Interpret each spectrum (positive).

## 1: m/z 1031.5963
medium (5-25%): m/z 55.0545 [C4H7+]; 56.0497 [C3H6N+]; 71.0686; 74.0601 [C3H8NO+]; 83.0603 [C4H7N2+]; 87.0553 [C3H7N2O+]; 88.0394 [C3H6NO2+]; 101.0708 [C4H9N2O+]; 129.1024; 136.0761 [C8H10NO+]; 153.1028 [C8H13N2O+]; 159.0917 [C10H11N2+]; 462.2642 [C29H36NO4+]; 480.2781 [C26H42NO5S+]
large (25-100%): m/z 70.0652 [C4H8N+]; 72.0808 [C4H10N+]; 84.0445 [C4H6NO+]; 84.0808 [C5H10N+]; 86.0965 [C5H12N+]; 110.0714; 120.0811; 126.0220 [C2H8NO3S+]
Result: The ion is C52H91N2O14S2+. Retention time: 321 s.
Possible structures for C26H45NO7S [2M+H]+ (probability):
Taurocholic acid, CC(CCC(=O)NCCS(=O)(=O)O)C1CCC2C3C(O)CC4CC(O)CCC4(C)C3CC(O)C12C, p=0.30
CC(CCC(=O)NCCS(=O)(=O)O)C1CCC2C3(O)CCC4CC(O)CCC4(C)C3CC(O)C12C, p=0.08
taurohyocholic acid, CC(CCC(=O)NCCS(=O)(=O)O)C1CCC2C3C(O)C(O)C4CC(O)CCC4(C)C3CCC12C, p=0.04
CC(CCC(=O)NCCS(=O)(=O)O)C1C(O)CC2C3C(O)CC4CC(O)CCC4(C)C3CCC21C, p=0.04
other, p=0.54

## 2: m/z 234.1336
small (0-5%): m/z 127.0754
medium (5-25%): m/z 55.0545 [C4H7+ (C6H13NO5 lost)]; 83.0491 [C5H7O+ (C5H13NO4 lost)]; 89.0596 [C4H9O2+ (C6H11NO3 lost)]; 101.0597 [C5H9O2+ (C5H11NO3 lost)]; 129.0546 [C6H9O3+ (C4H11NO2 lost)]; 199.0964 [C10H15O4+ (H2O + NH3 lost)]
large (25-100%): m/z 111.0441 [C6H7O2+ (C4H13NO3 lost)]; 155.0703 [C8H11O3+ (C2H9NO2 lost)]; 173.0809 [C8H13O4+ (C2H7NO lost)]; 217.1071 [C10H17O5+ (NH3 lost)]
Result: The ion is C10H20NO5+. Retention time: 266 s.

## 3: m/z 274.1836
medium (5-25%): m/z 55.0545 [C4H7+]; 69.0699 [C5H9+]; 71.0492 [C4H7O+]; 79.0543 [C6H7+ (C8H21NO2S lost)]; 83.0855 [C6H11+ (C8H17NO2S lost)]; 86.0962 [C5H12N+ (C9H16O2S lost)]; 91.0544 [C7H7+ (C7H21NO2S lost)]; 93.0699 [C7H9+ (C7H19NO2S lost)]; 97.0645 [C6H9O+ (C8H19NOS lost)]; 97.1013 [C7H13+ (C7H15NO2S lost)]; 105.0700 [C8H9+ (C6H19NO2S lost)]; 119.0855 [C9H11+ (C5H17NO2S lost)]; 121.1015 [C9H13+ (C5H15NO2S lost)]; 133.1013 [C10H13+ (C4H15NO2S lost)]; 135.1169 [C10H15+ (C4H13NO2S lost)]
large (25-100%): m/z 67.0543 [C5H7+]; 81.0699 [C6H9+ (C8H19NO2S lost)]; 95.0855 [C7H11+ (C7H17NO2S lost)]; 137.1326 [C10H17+ (C4H11NO2S lost)]; 161.1327 [C12H17+ (C2H11NO2S lost)]; 179.1429 [C12H19O+ (C2H9NOS lost)]; 257.1571 [C14H25O2S+ (NH3 lost)]
Result: The ion is C14H28NO2S+. Retention time: 329 s.

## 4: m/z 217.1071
small (0-5%): m/z 59.0493; 85.0648; 87.0441; 89.0231 [C3H5O3+ (C7H12O2 lost)]; 91.0697
medium (5-25%): m/z 89.0597 [C4H9O2+ (C6H8O3 lost)]; 113.0596 [C6H9O2+ (C4H8O3 lost)]; 127.0752 [C7H11O2+ (C3H6O3 lost)]; 199.0971 [C10H15O4+ (H2O lost)]
large (25-100%): m/z 55.0545 [C4H7+ (C6H10O5 lost)]; 83.0491 [C5H7O+ (C5H10O4 lost)]; 101.0598 [C5H9O2+ (C5H8O3 lost)]; 111.0441 [C6H7O2+ (C4H10O3 lost)]; 129.0547 [C6H9O3+ (C4H8O2 lost)]; 155.0703 [C8H11O3+ (C2H6O2 lost)]; 173.0809 [C8H13O4+ (C2H4O lost)]; 217.1071 [C10H17O5+ precursor]
Result: The ion is C10H17O5+. Retention time: 267 s.

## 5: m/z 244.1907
small (0-5%): m/z 71.0855; 79.0542 [C6H7+ (C7H19NO3 lost)]; 97.0648 [C6H9O+ (C7H17NO2 lost)]; 111.0805 [C7H11O+ (C6H15NO2 lost)]; 173.1326; 181.1588 [C12H21O+ (CH5NO2 lost)]; 198.1854 [C12H24NO+ (CH2O2 lost)]
medium (5-25%): m/z 55.0545 [C4H7+ (C9H19NO3 lost)]; 57.0701 [C4H9+ (C9H17NO3 lost)]; 67.0543 [C5H7+ (C8H19NO3 lost)]; 69.0700 [C5H9+ (C8H17NO3 lost)]; 81.0699 [C6H9+ (C7H17NO3 lost)]; 83.0855 [C6H11+ (C7H15NO3 lost)]; 93.0699 [C7H9+ (C6H17NO3 lost)]; 95.0855 [C7H11+ (C6H15NO3 lost)]; 97.1012 [C7H13+ (C6H13NO3 lost)]; 107.0856 [C8H11+ (C5H15NO3 lost)]; 121.1012 [C9H13+ (C4H13NO3 lost)]; 163.1482 [C12H19+ (CH7NO3 lost)]; 180.1748 [C12H22N+ (CH2O2 + H2O lost)]
large (25-100%): m/z 226.1801 [C13H24NO2+ (H2O lost)]
Result: Ion C13H26NO3+, likely [M+H]+ of C13H25NO3; structure open. Class: Fatty Acyls. Retention time: 327 s.
Possible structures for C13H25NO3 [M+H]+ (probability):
13-amino-13-oxotridecanoic acid, NC(=O)CCCCCCCCCCCC(=O)O (in silico), p=0.21
other, p=0.79

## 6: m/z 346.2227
small (0-5%): m/z 144.1019; 287.1497
medium (5-25%): m/z 60.0810 [C3H10N+]; 69.0701 [C5H9+]; 97.1011 [C7H13+]; 111.1171 [C8H15+]; 139.1119 [C9H15O+]; 241.1432 [C13H21O4+ (C4H11NO2 lost)]
large (25-100%): m/z 85.0284 [C4H5O2+]; 346.2220 [C17H32NO6+ precursor]
Result: [M+H]+ of CAR 10:1;O2, C17H31NO6 (rule-based lipid annotation). The places of the oxygens and of any double bond are not determined. Retention time: 255 s.

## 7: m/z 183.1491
small (0-5%): m/z 100.0758
medium (5-25%): m/z 57.0702 [C4H9+ (C6H10N2O lost)]; 113.9638; 131.9743; 156.1385 [C9H18NO+ (HCN lost)]
large (25-100%): m/z 72.0808 [C4H10N+ (C6H9NO lost)]
Result: Ion C10H19N2O+, likely [M+H]+ of C10H18N2O; structure open. Retention time: 302 s.

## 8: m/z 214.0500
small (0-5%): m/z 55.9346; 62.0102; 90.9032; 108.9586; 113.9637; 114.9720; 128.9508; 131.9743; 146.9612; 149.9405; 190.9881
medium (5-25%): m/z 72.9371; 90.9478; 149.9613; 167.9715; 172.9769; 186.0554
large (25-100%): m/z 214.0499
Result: Unassigned. Retention time: 271 s.

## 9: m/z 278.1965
small (0-5%): m/z 71.0491; 91.0542 [C7H7+ (C6H21NO5 lost)]; 105.0698; 115.9644
medium (5-25%): m/z 73.0647 [C4H9O+]; 91.0628; 97.0648 [C6H9O+ (C7H19NO4 lost)]; 101.0961 [C6H13O+ (C7H15NO4 lost)]; 147.0654 [C6H11O4+ (C7H17NO lost)]
large (25-100%): m/z 55.0545 [C4H7+]; 83.0491 [C5H7O+ (C8H21NO4 lost)]; 83.0855 [C6H11+ (C7H17NO5 lost)]; 101.0598 [C5H9O2+ (C8H19NO3 lost)]; 111.0441 [C6H7O2+ (C7H21NO3 lost)]; 115.0754 [C6H11O2+ (C7H17NO3 lost)]; 129.0547 [C6H9O3+ (C7H19NO2 lost)]; 143.0704 [C7H11O3+ (C6H17NO2 lost)]; 161.0809 [C7H13O4+ (C6H15NO lost)]; 211.1328 [C12H19O3+ (CH9NO2 lost)]; 229.1434 [C12H21O4+ (CH7NO lost)]; 261.1696 [C13H25O5+ (NH3 lost)]
Result: Ion C13H28NO5+, likely [M+NH4]+ of C13H24O5; structure open. Retention time: 329 s.
Possible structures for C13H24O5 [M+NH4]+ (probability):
6-O-(6-hydroxyhexyl) 1-O-methyl hexanedioate, COC(=O)CCCCC(=O)OCCCCCCO, p=0.30
O=C(O)CCCCCC(=O)OCCCCCCO (in silico), p=0.07
other, p=0.63

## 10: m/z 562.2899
small (0-5%): m/z 55.0545 [C4H7+]; 60.0444; 189.1232 [C8H17N2O3+]; 276.1544; 282.1817
medium (5-25%): m/z 56.0497 [C3H6N+]; 61.0108 [C2H5S+]; 91.0621; 98.0602 [C5H8NO+]; 146.0634 [C6H12NOS+]; 159.1126 [C7H15N2O2+]; 174.0588 [C7H12NO2S+]; 183.1131 [C9H15N2O2+]; 187.1077 [C8H15N2O3+]; 287.1429; 374.1733 [C16H28N3O5S+ (C8H16N2O3 lost)]; 455.2325 [C21H35N4O5S+ (C3H9NO3 lost)]
large (25-100%): m/z 72.0808 [C4H10N+]; 86.0964 [C5H12N+]; 104.0529 [C4H10NS+]; 356.1634 [C16H26N3O4S+]
Result: Ion C24H44N5O8S+, likely [M+H]+ of C24H43N5O8S; structure open. Retention time: 286 s.
Possible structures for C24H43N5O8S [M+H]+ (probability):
CSCCC(NC(C)=O)C(=O)NC(CC(C)C)C(=O)NC(CO)C(=O)NC(C(=O)NC(C)C(=O)O)C(C)C (in silico), p=0.16
other, p=0.84

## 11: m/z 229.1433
small (0-5%): m/z 96.1055; 119.9748; 125.0960 [C8H13O+ (C4H8O3 lost)]; 151.0867
medium (5-25%): m/z 71.0492 [C4H7O+ (C8H14O3 lost)]; 83.0493 [C5H7O+ (C7H14O3 lost)]; 101.0961 [C6H13O+ (C6H8O3 lost)]; 211.1331 [C12H19O3+ (H2O lost)]
large (25-100%): m/z 55.0545 [C4H7+ (C8H14O4 lost)]; 83.0855 [C6H11+ (C6H10O4 lost)]; 101.0597 [C5H9O2+ (C7H12O2 lost)]; 111.0442 [C6H7O2+ (C6H14O2 lost)]; 129.0546 [C6H9O3+ (C6H12O lost)]; 147.0653 [C6H11O4+ (C6H10 lost)]
Result: The ion is C12H21O4+. Retention time: 330 s.

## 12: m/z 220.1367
small (0-5%): m/z 73.0283 [C3H5O2+ (C7H17NS lost)]; 93.0409
medium (5-25%): m/z 67.0544 [C5H7+ (C5H15NO2S lost)]; 69.0335 [C4H5O+ (C6H17NOS lost)]; 69.0698 [C5H9+ (C5H13NO2S lost)]; 79.0544 [C6H7+ (C4H15NO2S lost)]; 81.0699 [C6H9+ (C4H13NO2S lost)]; 91.0629; 107.0856 [C8H11+ (C2H11NO2S lost)]; 143.0727; 143.1065 [C8H15O2+ (C2H7NS lost)]; 155.9334
large (25-100%): m/z 55.0545 [C4H7+ (C6H15NO2S lost)]; 61.0108 [C2H5S+ (C8H17NO2 lost)]; 83.0854 [C6H11+ (C4H11NO2S lost)]; 97.1012 [C7H13+ (C3H9NO2S lost)]; 125.0963 [C8H13O+ (C2H9NOS lost)]; 203.1100 [C10H19O2S+ (NH3 lost)]
Result: The ion is C10H22NO2S+. Retention time: 269 s.

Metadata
Species: Mus musculus
Mass spectrometer: Q Exactive
Material: liver
Extract: 70% methanol
Title: BAAT knockout mouse metabolome
Repository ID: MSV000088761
